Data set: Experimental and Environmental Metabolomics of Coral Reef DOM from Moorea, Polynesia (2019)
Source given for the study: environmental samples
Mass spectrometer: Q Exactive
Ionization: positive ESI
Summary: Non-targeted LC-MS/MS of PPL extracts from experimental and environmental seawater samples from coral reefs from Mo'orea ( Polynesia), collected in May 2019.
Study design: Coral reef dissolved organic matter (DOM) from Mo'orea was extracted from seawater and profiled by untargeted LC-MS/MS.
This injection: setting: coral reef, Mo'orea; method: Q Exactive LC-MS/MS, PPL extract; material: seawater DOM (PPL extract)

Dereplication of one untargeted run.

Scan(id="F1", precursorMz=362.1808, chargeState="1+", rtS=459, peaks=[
    (83.049, 4),
    (83.086, 2),
    (95.085, 1),
    (101.060, 2),
    (109.101, 1),
    (111.044, 8, "C6H7O2+"),
    (111.080, 1),
    (127.075, 3),
    (129.055, 3),
    (155.070, 54, "C8H11O3+"),
    (155.105, 1),
    (173.081, 40, "C8H13O4+"),
    (173.115, 1),
    (199.097, 2),
    (217.107, 25, "C10H17O5+"),
    (299.164, 2),
    (327.158, 3),
    (345.154, 100, "C16H25O8+")
])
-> Ion C16H28NO8+, likely [M+NH4]+ of C16H24O8; structure open. Class: Carboxylic acids and derivatives.
Chance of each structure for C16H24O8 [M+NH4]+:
  1,4,11,14-tetraoxacycloicosane-5,10,15,20-tetrone, O=C1CCCCC(=O)OCCOC(=O)CCCCC(=O)OCCO1 (44%)
  1,6,11,16-tetraoxacycloicosane-2,5,12,15-tetrone, O=C1CCC(=O)OCCCCOC(=O)CCC(=O)OCCCCO1 (3%)
  other (53%)

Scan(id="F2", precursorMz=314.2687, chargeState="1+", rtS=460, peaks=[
    (81.070, 2),
    (83.086, 2),
    (93.070, 2),
    (95.085, 4),
    (98.060, 3),
    (109.101, 10, "C8H13+"),
    (111.117, 2),
    (119.085, 3),
    (137.096, 4),
    (142.159, 69, "C9H20N+"),
    (144.065, 12, "C6H10NO3+"),
    (154.123, 42, "C9H16NO+"),
    (172.133, 100, "C9H18NO2+"),
    (233.153, 2),
    (261.185, 2),
    (279.159, 2),
    (297.170, 2),
    (314.269, 6, "C18H36NO3+ precursor")
])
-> Ion formula C18H36NO3+; adduct and structure open.

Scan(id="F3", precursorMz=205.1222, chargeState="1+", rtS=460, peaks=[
    (81.070, 9, "C6H9+"),
    (87.044, 30, "C4H7O2+"),
    (91.054, 7, "C7H7+"),
    (95.049, 36, "C6H7O+"),
    (105.070, 18, "C8H9+"),
    (107.086, 11, "C8H11+"),
    (109.065, 23, "C7H9O+"),
    (119.086, 11, "C9H11+"),
    (121.101, 12, "C9H13+"),
    (131.086, 14, "C10H11+"),
    (135.117, 11, "C10H15+"),
    (145.101, 47, "C11H13+"),
    (147.081, 17, "C10H11O+"),
    (159.117, 31, "C12H15+"),
    (163.112, 100, "C11H15O+"),
    (177.127, 9, "C12H17O+"),
    (187.112, 33, "C13H15O+"),
    (205.122, 79, "C13H17O2+ precursor")
])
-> Ion formula C13H17O2+; adduct and structure open.

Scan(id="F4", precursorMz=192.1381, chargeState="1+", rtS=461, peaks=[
    (91.054, 3),
    (100.076, 11, "C5H10NO+ from *C(=O)N(CC)CC"),
    (109.065, 3),
    (119.049, 100, "C8H7O+ from *C(=O)c1cccc(C)c1"),
    (173.959, 2),
    (192.138, 96, "C12H18NO+ precursor")
])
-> C12H17NO, seen as [M+H]+; assigned to DEET, CCN(CC)C(=O)c1cccc(C)c1. Class: Benzene and substituted derivatives.
Chance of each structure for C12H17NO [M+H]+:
  DEET, CCN(CC)C(=O)c1cccc(C)c1 (94%)
  other (6%)

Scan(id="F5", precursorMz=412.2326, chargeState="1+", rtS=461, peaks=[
    (85.065, 62, "C5H9O+"),
    (95.086, 35, "C7H11+"),
    (99.044, 30, "C5H7O2+"),
    (107.085, 49, "C8H11+"),
    (109.065, 47, "C7H9O+"),
    (121.101, 63, "C9H13+"),
    (149.060, 37, "C9H9O2+"),
    (149.096, 31, "C10H13O+"),
    (167.107, 100, "C10H15O2+"),
    (249.111, 31, "C14H17O4+"),
    (331.154, 29, "C19H23O5+"),
    (331.190, 51, "C20H27O4+"),
    (349.164, 43, "C19H25O6+"),
    (349.201, 33, "C20H29O5+"),
    (359.185, 42, "C21H27O5+"),
    (377.158, 58),
    (377.196, 83, "C21H29O6+"),
    (395.162, 29)
])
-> Ion C21H34NO7+, likely [M+NH4]+ of C21H30O7; structure open.

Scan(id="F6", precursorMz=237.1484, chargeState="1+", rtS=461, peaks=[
    (81.070, 23, "C6H9+"),
    (93.070, 25, "C7H9+"),
    (95.086, 25, "C7H11+"),
    (105.070, 21, "C8H9+"),
    (107.086, 36, "C8H11+"),
    (109.065, 32, "C7H9O+"),
    (109.101, 33, "C8H13+"),
    (111.080, 26, "C7H11O+"),
    (121.101, 58, "C9H13+"),
    (123.117, 29, "C9H15+"),
    (135.117, 100, "C10H15+"),
    (149.096, 22, "C10H13O+"),
    (159.117, 29, "C12H15+"),
    (177.127, 21, "C12H17O+"),
    (181.122, 23, "C11H17O2+"),
    (219.138, 40, "C14H19O2+"),
    (219.174, 43),
    (237.149, 51, "C14H21O3+ precursor")
])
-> Ion formula C14H21O3+; adduct and structure open.

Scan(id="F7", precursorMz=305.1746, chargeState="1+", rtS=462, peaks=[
    (81.070, 17, "C6H9+"),
    (107.086, 19, "C8H11+"),
    (119.086, 22, "C9H11+"),
    (135.080, 20, "C9H11O+"),
    (137.096, 18, "C9H13O+"),
    (157.101, 20, "C12H13+"),
    (159.117, 28, "C12H15+"),
    (175.112, 18, "C12H15O+"),
    (177.127, 28, "C12H17O+"),
    (181.086, 27, "C10H13O3+"),
    (198.136, 35),
    (245.116, 19),
    (245.154, 21, "C16H21O2+"),
    (259.169, 33, "C17H23O2+"),
    (269.154, 19, "C18H21O2+"),
    (287.129, 18),
    (287.164, 53, "C18H23O3+"),
    (305.175, 100, "C18H25O4+ precursor")
])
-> Ion formula C18H25O4+; adduct and structure open.

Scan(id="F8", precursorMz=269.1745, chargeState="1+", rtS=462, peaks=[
    (81.070, 5, "C6H9+"),
    (93.070, 5, "C7H9+"),
    (95.086, 6, "C7H11+"),
    (99.044, 4),
    (100.076, 17),
    (107.086, 7, "C8H11+"),
    (109.101, 5, "C8H13+"),
    (111.080, 6, "C7H11O+"),
    (113.096, 4),
    (121.101, 5, "C9H13+"),
    (125.096, 100, "C8H13O+"),
    (139.075, 6, "C8H11O2+"),
    (145.101, 4),
    (149.096, 6, "C10H13O+"),
    (205.159, 4, "C14H21O+"),
    (233.154, 11, "C15H21O2+"),
    (251.164, 12, "C15H23O3+"),
    (269.176, 9, "C15H25O4+ precursor")
])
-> Ion formula C15H25O4+; adduct and structure open.
